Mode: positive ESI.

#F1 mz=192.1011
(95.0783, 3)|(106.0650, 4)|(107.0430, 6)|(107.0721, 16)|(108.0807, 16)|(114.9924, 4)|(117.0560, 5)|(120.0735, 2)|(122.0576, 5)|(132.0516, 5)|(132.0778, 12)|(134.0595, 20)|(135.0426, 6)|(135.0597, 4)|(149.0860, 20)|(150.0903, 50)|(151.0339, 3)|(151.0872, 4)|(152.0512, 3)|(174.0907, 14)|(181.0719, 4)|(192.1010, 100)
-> The ion is C11H14NO2+. (p = 1.00). tR 143 s.
Peaks:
192.1010: precursor
174.0907: C11H12NO+
150.0903: C9H12NO+
135.0426: C8H7O2+
134.0595: C8H8NO+
108.0807: C7H10N+
106.0650: C7H8N+

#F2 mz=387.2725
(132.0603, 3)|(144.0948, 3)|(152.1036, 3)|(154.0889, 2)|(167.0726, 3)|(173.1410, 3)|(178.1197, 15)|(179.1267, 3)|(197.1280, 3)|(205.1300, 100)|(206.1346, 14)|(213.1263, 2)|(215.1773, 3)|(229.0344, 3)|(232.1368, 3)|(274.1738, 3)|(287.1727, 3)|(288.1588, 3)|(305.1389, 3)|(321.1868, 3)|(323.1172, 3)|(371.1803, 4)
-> The ion is C20H36N4NaO2+. (p = 0.98). tR 212 s.
Peaks:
205.1300: C10H18N2NaO+
178.1197: C9H17NNaO+

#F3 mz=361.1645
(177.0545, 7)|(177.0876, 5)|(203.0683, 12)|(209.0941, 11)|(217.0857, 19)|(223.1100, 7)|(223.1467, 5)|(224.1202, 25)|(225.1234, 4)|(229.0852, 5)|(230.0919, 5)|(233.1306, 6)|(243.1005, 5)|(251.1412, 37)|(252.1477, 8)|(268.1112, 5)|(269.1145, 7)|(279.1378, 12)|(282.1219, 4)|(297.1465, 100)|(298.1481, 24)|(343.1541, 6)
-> C20H25O6+; most likely C20H24O6 as [M+H]+. No structure assigned. (p = 0.96). tR 214 s.
Peaks:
343.1541: C20H23O5+
297.1465: C19H21O3+
279.1378: C19H19O2+
251.1412: C18H19O+
243.1005: C15H15O3+
233.1306: C18H17+
229.0852: C14H13O3+
223.1467: C17H19+
223.1100: C16H15O+
217.0857: C13H13O3+
209.0941: C15H13O+
177.0545: C10H9O3+

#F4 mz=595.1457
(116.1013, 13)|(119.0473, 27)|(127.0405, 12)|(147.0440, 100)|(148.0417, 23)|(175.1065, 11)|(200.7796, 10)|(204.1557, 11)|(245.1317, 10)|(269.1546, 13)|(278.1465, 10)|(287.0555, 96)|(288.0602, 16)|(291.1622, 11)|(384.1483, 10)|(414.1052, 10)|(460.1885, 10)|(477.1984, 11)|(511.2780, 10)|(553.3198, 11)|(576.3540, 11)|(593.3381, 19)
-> The ion is C30H27O13+. (p = 0.99). tR 237 s.
Peaks:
287.0555: C15H11O6+
269.1546: C18H21O2+
245.1317: C19H17+
147.0440: C9H7O2+

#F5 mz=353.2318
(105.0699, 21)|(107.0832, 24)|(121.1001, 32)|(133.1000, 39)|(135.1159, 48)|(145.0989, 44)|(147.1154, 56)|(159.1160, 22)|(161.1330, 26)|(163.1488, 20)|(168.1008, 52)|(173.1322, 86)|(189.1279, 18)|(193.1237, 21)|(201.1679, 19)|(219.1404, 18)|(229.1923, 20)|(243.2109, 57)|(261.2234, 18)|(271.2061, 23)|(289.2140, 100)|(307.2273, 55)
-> The ion is C20H33O5+. (p = 1.00). tR 252 s.
Peaks:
307.2273: C19H31O3+
289.2140: C19H29O2+
271.2061: C19H27O+
243.2109: C18H27+
193.1237: C12H17O2+
189.1279: C13H17O+
173.1322: C13H17+
163.1488: C12H19+
161.1330: C12H17+
159.1160: C12H15+
147.1154: C11H15+
135.1159: C10H15+
133.1000: C10H13+
121.1001: C9H13+
105.0699: C8H9+

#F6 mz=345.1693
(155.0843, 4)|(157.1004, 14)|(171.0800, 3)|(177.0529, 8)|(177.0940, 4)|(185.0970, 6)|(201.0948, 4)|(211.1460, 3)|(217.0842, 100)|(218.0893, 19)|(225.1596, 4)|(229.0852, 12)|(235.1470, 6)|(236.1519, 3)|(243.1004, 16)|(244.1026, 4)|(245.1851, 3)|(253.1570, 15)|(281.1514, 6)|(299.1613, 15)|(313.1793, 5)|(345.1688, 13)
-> C20H25O5+; most likely C20H24O5 as [M+H]+. No structure assigned. Class: Prenol lipids. (p = 0.96). tR 273 s.
Peaks:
345.1688: precursor
281.1514: C19H21O2+
253.1570: C18H21O+
243.1004: C15H15O3+
235.1470: C18H19+
229.0852: C14H13O3+
217.0842: C13H13O3+
185.0970: C13H13O+
157.1004: C12H13+
Chance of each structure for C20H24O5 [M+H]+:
CC(C(=O)O)c1ccc2c(c1)C(=O)CC1C(C)(C(=O)O)CCCC21C (in silico): 19%
CC1(C(=O)O)CCCC2(C)C3=C(CCC12)C(=O)C1=C(CC3)C(=O)OC1: 5%
none of these: 76%

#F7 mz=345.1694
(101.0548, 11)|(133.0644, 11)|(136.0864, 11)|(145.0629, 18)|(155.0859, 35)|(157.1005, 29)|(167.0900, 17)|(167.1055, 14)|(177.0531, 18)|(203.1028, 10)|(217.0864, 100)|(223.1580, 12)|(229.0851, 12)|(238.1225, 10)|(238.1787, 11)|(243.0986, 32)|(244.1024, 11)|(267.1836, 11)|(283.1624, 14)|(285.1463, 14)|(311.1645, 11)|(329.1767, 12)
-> The ion is C20H25O5+. (p = 0.99). tR 275 s.
Peaks:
285.1463: C18H21O3+
229.0851: C14H13O3+
217.0864: C13H13O3+
177.0531: C10H9O3+
167.1055: C10H15O2+
167.0900: C6H15O5+
157.1005: C12H13+
155.0859: C12H11+
133.0644: C9H9O+

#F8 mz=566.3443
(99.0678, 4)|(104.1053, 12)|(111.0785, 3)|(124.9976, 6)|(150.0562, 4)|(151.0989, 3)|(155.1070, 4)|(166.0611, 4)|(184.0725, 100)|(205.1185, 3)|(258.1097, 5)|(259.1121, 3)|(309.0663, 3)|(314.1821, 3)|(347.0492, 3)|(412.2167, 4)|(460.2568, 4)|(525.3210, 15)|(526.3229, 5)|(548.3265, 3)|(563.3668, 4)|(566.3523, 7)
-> C27H53NO9P+; most likely C27H52NO9P as [M+H]+. No structure assigned. Class: Glycerophospholipids. (p = 0.95). tR 298 s.
Peaks:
525.3210: C25H50O9P+
258.1097: C8H21NO6P+
184.0725: C5H15NO4P+
150.0562: C8H8NO2+
Chance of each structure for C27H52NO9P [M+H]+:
C[N+](C)(C)CCOP(=O)([O-])OCC(O)COC(=O)CCCCCCCCCC1CC1CCCCCC(=O)O (in silico): 13%
none of these: 87%

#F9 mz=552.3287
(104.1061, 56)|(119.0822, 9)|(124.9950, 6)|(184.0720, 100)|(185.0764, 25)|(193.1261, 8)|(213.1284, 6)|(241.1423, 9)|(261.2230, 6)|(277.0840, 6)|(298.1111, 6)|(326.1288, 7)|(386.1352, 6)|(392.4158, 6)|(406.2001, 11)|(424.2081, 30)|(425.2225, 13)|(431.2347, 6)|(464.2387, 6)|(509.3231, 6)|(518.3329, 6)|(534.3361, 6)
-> The ion is C26H51NO9P+. (p = 0.97). tR 304 s.
Peaks:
509.3231: C25H50O8P+
464.2387: C21H39NO8P+
424.2081: C18H35NO8P+
406.2001: C18H33NO7P+
261.2230: C18H29O+
241.1423: C13H21O4+
213.1284: C15H17O+
184.0720: C5H15NO4P+
104.1061: C5H14NO+

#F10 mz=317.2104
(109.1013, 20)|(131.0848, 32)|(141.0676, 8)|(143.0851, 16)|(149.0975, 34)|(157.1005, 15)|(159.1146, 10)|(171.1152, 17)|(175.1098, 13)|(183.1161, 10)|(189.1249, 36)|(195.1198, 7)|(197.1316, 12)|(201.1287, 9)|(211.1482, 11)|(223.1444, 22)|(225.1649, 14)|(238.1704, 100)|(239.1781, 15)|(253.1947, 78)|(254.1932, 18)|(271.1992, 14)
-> C20H29O3+; most likely C20H28O3 as [M+H]+. No structure assigned. (p = 0.93). tR 309 s.
Peaks:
253.1947: C19H25+
239.1781: C18H23+
225.1649: C17H21+
211.1482: C16H19+
201.1287: C14H17O+
197.1316: C15H17+
183.1161: C14H15+
171.1152: C13H15+
157.1005: C12H13+
143.0851: C11H11+
131.0848: C10H11+
109.1013: C8H13+
Chance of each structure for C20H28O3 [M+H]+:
CC(C)(O)c1ccc2c(c1)CCC1C(C)(C(=O)O)CCCC21C: 22%
Majusanic acid E, CC(CO)c1ccc2c(c1)CCC1C(C)(C(=O)O)CCCC21C: 4%
CC(C)c1ccc2c(c1)C(O)CC1C(C)(C(=O)O)CCCC21C: 4%
none of these: 70%

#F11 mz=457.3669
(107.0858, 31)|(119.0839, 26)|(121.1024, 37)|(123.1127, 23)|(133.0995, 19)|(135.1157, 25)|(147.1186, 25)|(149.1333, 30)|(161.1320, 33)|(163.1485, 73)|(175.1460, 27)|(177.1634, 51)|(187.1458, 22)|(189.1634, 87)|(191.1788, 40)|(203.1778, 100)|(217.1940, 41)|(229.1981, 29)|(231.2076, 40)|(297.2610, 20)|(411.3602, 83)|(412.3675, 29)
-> C30H49O3+; most likely C30H48O3 as [M+H]+. No structure assigned. (p = 0.93). tR 351 s.
Peaks:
411.3602: C29H47O+
217.1940: C16H25+
203.1778: C15H23+
191.1788: C14H23+
189.1634: C14H21+
177.1634: C13H21+
163.1485: C12H19+
161.1320: C12H17+
149.1333: C11H17+
135.1157: C10H15+
121.1024: C9H13+
107.0858: C8H11+
Chance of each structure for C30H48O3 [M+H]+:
Oleanolic acid, CC1(C)CCC2(C(=O)O)CCC3(C)C(=CCC4C5(C)CCC(O)C(C)(C)C5CCC43C)C2C1: 30%
Ursolic acid, CC1CCC2(C(=O)O)CCC3(C)C(=CCC4C5(C)CCC(O)C(C)(C)C5CCC43C)C2C1C: 15%
CC(C)=C1CCC2(C(=O)O)CCC3(C)C(CCC4C5(C)CCC(O)C(C)(C)C5CCC43C)C12: 8%
28-oxoallobetulin, CC1(C)CCC23CCC4(C)C(CCC5C6(C)CCC(O)C(C)(C)C6CCC54C)C2C1OC3=O: 4%
Maprounic acid, CC1(C)CCC2(C(=O)O)CC=C3C(C)(CCC4C3(C)CCC3C(C)(C)C(O)CCC43C)C2C1: 3%
none of these: 40%

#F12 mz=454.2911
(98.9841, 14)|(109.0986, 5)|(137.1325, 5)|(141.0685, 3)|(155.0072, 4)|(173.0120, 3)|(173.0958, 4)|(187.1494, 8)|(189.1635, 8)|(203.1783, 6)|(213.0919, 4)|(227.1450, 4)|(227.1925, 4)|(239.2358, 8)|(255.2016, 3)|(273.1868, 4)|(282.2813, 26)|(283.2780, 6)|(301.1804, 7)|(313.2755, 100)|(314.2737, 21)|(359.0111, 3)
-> lysophosphatidylethanolamine; LPE 16:0; C21H44NO7P; [M+H]+. The spectrum gives chain length, not branching or attachment site. tR 359 s.
Peaks:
313.2755: C19H37O3+
282.2813: C18H36NO+
239.2358: C16H31O+
203.1783: C15H23+
189.1635: C14H21+
187.1494: C14H19+
137.1325: C10H17+
98.9841: H4O4P+

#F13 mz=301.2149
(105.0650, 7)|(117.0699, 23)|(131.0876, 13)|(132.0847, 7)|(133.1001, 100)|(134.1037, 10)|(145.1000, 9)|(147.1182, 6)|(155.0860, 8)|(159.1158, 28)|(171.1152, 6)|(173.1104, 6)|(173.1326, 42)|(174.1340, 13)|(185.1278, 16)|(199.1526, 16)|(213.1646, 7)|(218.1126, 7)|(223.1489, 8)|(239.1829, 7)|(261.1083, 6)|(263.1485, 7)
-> The ion is C20H29O2+. (p = 1.00). tR 398 s.
Peaks:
223.1489: C17H19+
213.1646: C16H21+
173.1326: C13H17+
171.1152: C13H15+
159.1158: C12H15+
155.0860: C12H11+
145.1000: C11H13+
133.1001: C10H13+
117.0699: C9H9+

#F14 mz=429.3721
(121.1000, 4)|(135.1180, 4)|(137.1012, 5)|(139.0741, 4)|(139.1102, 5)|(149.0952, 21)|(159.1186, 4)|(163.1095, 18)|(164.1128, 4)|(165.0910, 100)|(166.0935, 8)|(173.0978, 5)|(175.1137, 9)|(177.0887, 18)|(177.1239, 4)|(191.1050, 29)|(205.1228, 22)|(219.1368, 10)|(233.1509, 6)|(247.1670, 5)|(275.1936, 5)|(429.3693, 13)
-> The ion is C29H49O2+. (p = 0.98). tR 550 s.
Peaks:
429.3693: precursor
247.1670: C16H23O2+
219.1368: C14H19O2+
205.1228: C13H17O2+
191.1050: C12H15O2+
165.0910: C10H13O2+
149.0952: C10H13O+
135.1180: C10H15+
Chance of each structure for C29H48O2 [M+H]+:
Cc1c(C)c2c(c(C)c1O)CCC(C)(C=CCC(C)CCCC(C)CCCC(C)C)O2: 26%
none of these: 74%

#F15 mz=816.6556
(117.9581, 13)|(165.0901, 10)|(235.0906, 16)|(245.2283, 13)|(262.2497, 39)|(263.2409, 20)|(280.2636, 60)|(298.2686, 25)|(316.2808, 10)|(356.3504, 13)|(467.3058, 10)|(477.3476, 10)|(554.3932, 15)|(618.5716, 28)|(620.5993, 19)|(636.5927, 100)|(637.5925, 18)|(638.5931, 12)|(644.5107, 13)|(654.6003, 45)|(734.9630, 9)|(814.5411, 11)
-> C46H90NO10+; most likely C46H89NO10 as [M+H]+. No structure assigned. (p = 0.95). tR 598 s.
Peaks:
654.6003: C40H80NO5+
644.5107: C36H70NO8+
637.5925: C44H77O2+
636.5927: C40H78NO4+
620.5993: C40H78NO3+
554.3932: C27H56NO10+
356.3504: C22H46NO2+
280.2636: C18H34NO+
245.2283: C18H29+
165.0901: C10H13O2+

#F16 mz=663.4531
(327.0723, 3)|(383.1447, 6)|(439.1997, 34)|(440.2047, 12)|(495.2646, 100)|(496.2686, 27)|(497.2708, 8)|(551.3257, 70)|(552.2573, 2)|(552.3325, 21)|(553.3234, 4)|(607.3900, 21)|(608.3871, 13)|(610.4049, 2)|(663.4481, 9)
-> Putatively Tris(2,4-di-tert-butylphenyl)phosphate (C42H63O4P, [M+H]+): CC(C)(C)c1ccc(OP(=O)(Oc2ccc(C(C)(C)C)cc2C(C)(C)C)Oc2ccc(C(C)(C)C)cc2C(C)(C)C)c(C(C)(C)C)c1. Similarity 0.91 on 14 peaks. tR 620 s.
Peaks:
663.4481: precursor
607.3900: C38H56O4P+
551.3257: C34H48O4P+
495.2646: C30H40O4P+
439.1997: C26H32O4P+

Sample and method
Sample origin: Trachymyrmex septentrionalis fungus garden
Instrument: maXis
Preparation in this study: Fungus gardens extracted with dichloromethane:methanol 2:1; UltiMate 3000 UPLC, Kinetex C18 1.7 um 50x2.1 mm column, maXis Q-TOF, ESI positive.
Material: fungus garden
Method: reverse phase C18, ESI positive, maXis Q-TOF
Extract: dichloromethane-methanol 2:1
Latitude and longitude as deposited: 34.58 N, 78.45 W
Title: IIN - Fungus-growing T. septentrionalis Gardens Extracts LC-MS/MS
